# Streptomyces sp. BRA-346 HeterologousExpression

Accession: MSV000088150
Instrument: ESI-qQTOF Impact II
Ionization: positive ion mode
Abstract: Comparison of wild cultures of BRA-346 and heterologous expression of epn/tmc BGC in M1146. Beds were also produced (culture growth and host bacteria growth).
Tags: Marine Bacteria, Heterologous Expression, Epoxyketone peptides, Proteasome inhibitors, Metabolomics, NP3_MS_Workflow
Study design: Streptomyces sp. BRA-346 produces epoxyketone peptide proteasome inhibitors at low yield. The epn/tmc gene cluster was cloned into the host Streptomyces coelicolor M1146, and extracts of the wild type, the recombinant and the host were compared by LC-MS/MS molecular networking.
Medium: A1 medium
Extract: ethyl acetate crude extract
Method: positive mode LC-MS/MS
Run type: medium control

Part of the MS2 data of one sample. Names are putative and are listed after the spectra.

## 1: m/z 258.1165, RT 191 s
[79.022, 2]
[91.054, 10] [C7H7+]
[93.070, 9] [C7H9+]
[95.050, 3]
[103.054, 21] [C8H7+]
[105.045, 4]
[121.065, 100] [C8H9O+]
[122.069, 6]
[138.092, 15] [C8H12NO+]
[180.102, 40] [C10H14NO2+ loss of C2H6OS]
[181.106, 3]
## 2: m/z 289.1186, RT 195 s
[91.054, 3]
[154.066, 4] [C11H8N+]
[155.071, 3]
[167.063, 4]
[169.077, 3]
[180.056, 3]
[181.077, 14] [C12H9N2+]
[182.084, 92] [C12H10N2+•]
[183.090, 8]
[195.092, 10] [C13H11N2+ loss of C2H6O4]
[197.073, 7]
[206.083, 3]
[211.086, 69] [C10H13NO4+•]
[212.090, 10]
[253.103, 5]
[271.108, 14] [C15H15N2O3+ loss of H2O]
[289.118, 100] [precursor]
## 3: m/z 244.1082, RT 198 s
[86.097, 31]
[103.054, 3]
[107.061, 7] [C6H7N2+]
[121.065, 12] [C8H9O+]
[130.066, 100] [C9H8N+]
[227.117, 7]
## 4: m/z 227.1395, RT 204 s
[68.050, 4] [C4H6N+]
[72.045, 2] [C3H6NO+]
[86.061, 39] [C4H8NO+]
[86.097, 2] [C5H12N+]
[87.064, 1]
[114.056, 3] [C5H8NO2+]
[114.092, 8] [C6H12NO+]
[136.113, 6] [C9H14N+ loss of C2H5NO3]
[143.082, 2] [C6H11N2O2+ loss of C5H8O]
[153.138, 2] [C9H17N2+ loss of C2H2O3]
[170.070, 2]
[199.144, 14] [C10H19N2O2+ loss of CO]
[200.150, 1]
[210.115, 1]
[227.140, 100] [precursor]
## 5: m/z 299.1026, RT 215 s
[130.065, 19] [C9H8N+]
[136.062, 3]
[145.077, 12] [C9H9N2+]
[173.071, 100] [C10H9N2O+]
[174.075, 8]
## 6: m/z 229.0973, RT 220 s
[115.054, 4] [C9H7+]
[154.066, 23] [C11H8N+ loss of C2H5NO2]
[155.073, 8]
[181.076, 29] [C12H9N2+ loss of CH4O2]
[182.084, 73] [C12H10N2+•]
[183.089, 8]
[211.087, 100] [C13H11N2O+ loss of H2O]
[212.091, 9]
[229.098, 23] [precursor]
## 7: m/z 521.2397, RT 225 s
[86.060, 5] [C4H8NO+]
[120.081, 25] [C8H10N+]
[187.123, 4] [C12H15N2+]
[215.118, 8] [C13H15N2O+]
[261.124, 100] [C14H17N2O3+]
[262.127, 13]
## 8: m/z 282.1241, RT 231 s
[181.077, 6] [C12H9N2+]
[182.084, 30] [C12H10N2+•]
[183.091, 3]
[193.077, 3]
[195.092, 20] [C13H11N2+ loss of C3H5NO2]
[209.108, 12] [C14H13N2+ loss of C2H3NO2]
[237.103, 27] [C15H13N2O+ loss of CH3NO]
[238.105, 3]
[265.098, 100] [C16H13N2O2+ loss of NH3]
[266.101, 14]
[282.124, 6] [precursor]
## 9: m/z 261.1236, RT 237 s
[68.050, 3]
[86.060, 66] [C4H8NO+]
[91.055, 6] [C7H7+]
[98.047, 4]
[103.054, 16] [C8H7+]
[114.055, 5] [C5H8NO2+]
[120.081, 100] [C8H10N+]
[121.084, 6]
[126.042, 3]
[169.061, 4] [C7H9N2O3+ loss of C7H8]
[170.069, 30] [C7H10N2O3+•]
[233.129, 12] [C13H17N2O2+ loss of CO]
[261.123, 72] [precursor]
## 10: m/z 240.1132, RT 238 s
[153.058, 2]
[154.066, 38] [C11H8N+ loss of C3H6N2O]
[155.063, 9]
[181.077, 100] [C12H9N2+ loss of C2H5NO]
[182.081, 8]
[198.103, 8] [C12H12N3+ loss of C2H2O]
[240.114, 22] [precursor]
## 11: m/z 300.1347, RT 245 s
[70.066, 17] [C4H8N+]
[113.072, 7] [C5H9N2O+]
[120.081, 6] [C8H10N+]
[130.066, 81] [C9H8N+]
[132.045, 21] [C8H6NO+]
[139.088, 14] [C7H11N2O+]
[146.061, 19] [C9H8NO+]
[155.082, 25] [C7H11N2O2+]
[157.077, 33] [C10H9N2+]
[158.061, 15] [C10H8NO+]
[167.061, 19] [C11H7N2+]
[167.082, 16] [C8H11N2O2+]
[175.088, 26] [C10H11N2O+]
[179.082, 9] [C9H11N2O2+]
[185.071, 24] [C11H9N2O+]
[193.076, 6]
[211.086, 8]
[223.944, 7]
[254.129, 13]
[282.124, 100] [C16H16N3O2+ loss of H2O]
[283.109, 62] [C16H15N2O3+ loss of NH3]
[300.135, 51] [precursor]
## 12: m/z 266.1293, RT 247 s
[65.039, 2] [C5H5+]
[77.039, 1]
[92.050, 32] [C6H6N+]
[93.057, 1]
[95.049, 3] [C6H7O+]
[105.045, 7] [C6H5N2+]
[117.046, 3] [C7H5N2+]
[120.079, 1]
[136.065, 2]
[168.083, 1]
[195.092, 39] [C13H11N2+ loss of C3H5NO]
[196.097, 2]
[266.130, 100] [precursor]

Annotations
1 (258.1165): The ion is C12H20NO3S+. (p = 0.96)
2 (289.1186): C15H17N2O4+; most likely C15H16N2O4 as [M+H]+. No structure assigned.
Chance of each structure for C15H16N2O4 [M+H]+: OCC(O)C(O)C(O)c1nccc2c1[nH]c1ccccc12 (in silico) 0.15 | none of these 0.85
3 (244.1082): C13H14N3O2+; most likely C13H13N3O2 as [M+H]+. No structure assigned.
4 (227.1395): Neutral formula C11H18N2O3 ([M+H]+); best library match cyclo(L-Leu-L-4-Hyp), SMILES CC(C)CC1NC(=O)C2CC(O)CN2C1=O. Isomers are not excluded. Class: Organic acids and derivatives / Carboxylic acids and derivatives.
5 (299.1026): Best formula C16H14N2O4 as [M+H]+; not identified further.
6 (229.0973): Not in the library, but it fragments like Velnacrine (Nc1c2c(nc3ccccc13)CCCC2O) offset by +13.9793 = +O -H2. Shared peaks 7, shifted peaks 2. So [M+H]+ of C13H12N2O2. Suggests CH2 oxidized to a carbonyl. Treat the relationship as a lead only.
7 (521.2397): The ion is C28H33N4O6+. Class: Carboxylic acids and derivatives. (p = 1.00)
8 (282.1241): C16H16N3O2+; most likely C16H15N3O2 as [M+H]+. No structure assigned.
9 (261.1236): The ion is C14H17N2O3+. Class: Carboxylic acids and derivatives.
10 (240.1132): C14H14N3O+; most likely C14H13N3O as [M+H]+. No structure assigned.
Chance of each structure for C14H13N3O [M+H]+: CC(=O)NCc1nccc2c1[nH]c1ccccc12 (in silico) 0.17 | N-[3-(5-cyano-1H-indol-3-yl)prop-2-enyl]acetamide, CC(=O)NCC=Cc1c[nH]c2ccc(C#N)cc12 0.04 | none of these 0.79
11 (300.1347): The ion is C16H18N3O3+.
12 (266.1293): Tentative composition C16H16N3O+.
